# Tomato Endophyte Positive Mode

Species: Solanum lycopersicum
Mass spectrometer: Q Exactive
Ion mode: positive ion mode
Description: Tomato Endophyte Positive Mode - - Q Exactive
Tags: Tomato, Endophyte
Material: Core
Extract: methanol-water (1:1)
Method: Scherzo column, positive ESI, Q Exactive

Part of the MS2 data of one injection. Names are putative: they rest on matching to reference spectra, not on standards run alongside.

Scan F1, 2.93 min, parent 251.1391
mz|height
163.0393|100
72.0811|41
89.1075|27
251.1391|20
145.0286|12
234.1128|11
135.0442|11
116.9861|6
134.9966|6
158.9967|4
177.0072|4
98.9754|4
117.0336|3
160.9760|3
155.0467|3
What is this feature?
Tentative: Caffeoyl putrescin (C13H18N2O3, [M+H]+), NCCCCNC(=O)C=Cc1ccc(O)c(O)c1, or a close isomer. (Phenylpropanoids and polyketides > Cinnamic acids and derivatives).
Fragment ions: 72.0811 C4H10N+; 89.1075 C4H13N2+; 117.0336 C8H5O+; 135.0442 C8H7O2+; 163.0393 C9H7O3+ (loss of C4H12N2); 234.1128 C13H16NO3+ (loss of NH3); 251.1391 precursor

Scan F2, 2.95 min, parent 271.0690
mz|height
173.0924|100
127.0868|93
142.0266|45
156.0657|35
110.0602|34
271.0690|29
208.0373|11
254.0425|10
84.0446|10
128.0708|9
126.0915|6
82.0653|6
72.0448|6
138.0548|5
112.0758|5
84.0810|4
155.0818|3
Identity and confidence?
The ion is C7H16N2O7P+. Class: Carboxylic acids and derivatives.
Fragment ions: 72.0448 C3H6NO+; 82.0653 C5H8N+; 84.0446 C4H6NO+; 110.0602 C6H8NO+; 112.0758 C6H10NO+; 126.0915 C7H12NO+; 127.0868 C6H11N2O+; 128.0708 C6H10NO2+; 138.0548 C7H8NO2+; 142.0266 C2H9NO4P+; 173.0924 C7H13N2O3+ (loss of H3PO4); 208.0373 C6H11NO5P+ (loss of CH5NO2); 254.0425 C7H13NO7P+ (loss of NH3); 271.0690 precursor

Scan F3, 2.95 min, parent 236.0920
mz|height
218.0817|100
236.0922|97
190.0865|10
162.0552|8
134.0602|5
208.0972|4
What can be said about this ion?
The ion is C12H14NO4+.
Fragment ions: 134.0602 C8H8NO+; 162.0552 C9H8NO2+ (loss of C3H6O2); 190.0865 C11H12NO2+ (loss of CH2O2); 218.0817 C12H12NO3+ (loss of H2O); 236.0922 precursor

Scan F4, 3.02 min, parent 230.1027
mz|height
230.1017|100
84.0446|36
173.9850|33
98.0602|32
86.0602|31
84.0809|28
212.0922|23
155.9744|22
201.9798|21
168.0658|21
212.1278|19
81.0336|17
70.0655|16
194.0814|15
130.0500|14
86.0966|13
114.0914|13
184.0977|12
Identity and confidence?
The ion is C10H16NO5+. Possibly formed in the source.
Fragment ions: 70.0655 C4H8N+; 81.0336 C5H5O+; 84.0446 C4H6NO+; 84.0809 C5H10N+; 86.0602 C4H8NO+; 86.0966 C5H12N+; 98.0602 C5H8NO+; 114.0914 C6H12NO+; 130.0500 C5H8NO3+; 168.0658 C8H10NO3+ (loss of C2H6O2); 184.0977 C9H14NO3+ (loss of CH2O2); 194.0814 C10H12NO3+ (loss of 2 H2O); 212.0922 C10H14NO4+ (loss of H2O); 230.1017 precursor

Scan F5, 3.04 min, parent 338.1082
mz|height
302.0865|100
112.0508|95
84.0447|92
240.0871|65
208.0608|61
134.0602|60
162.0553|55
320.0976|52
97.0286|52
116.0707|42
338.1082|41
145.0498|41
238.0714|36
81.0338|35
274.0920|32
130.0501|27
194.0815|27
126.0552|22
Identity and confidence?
Ion C12H20NO10+, likely [M+H]+ of C12H19NO10; structure open. Class: Carboxylic acids and derivatives.
Fragment ions: 81.0338 C5H5O+; 84.0447 C4H6NO+; 97.0286 C5H5O2+; 116.0707 C5H10NO2+; 126.0552 C6H8NO2+; 130.0501 C5H8NO3+; 134.0602 C8H8NO+; 145.0498 C6H9O4+; 162.0553 C9H8NO2+; 194.0815 C10H12NO3+; 208.0608 C10H10NO4+; 238.0714 C11H12NO5+; 240.0871 C11H14NO5+ (loss of CH6O5); 274.0920 C11H16NO7+ (loss of CH2O2 + H2O); 302.0865 C12H16NO8+ (loss of 2 H2O); 320.0976 C12H18NO9+ (loss of H2O); 338.1082 precursor
Structure candidates for C12H19NO10 [M+H]+, most likely first: COC(=O)CCC(NC(=O)C1OC(O)C(O)C(O)C1O)C(=O)O (in silico) (0.16); not listed (0.84)
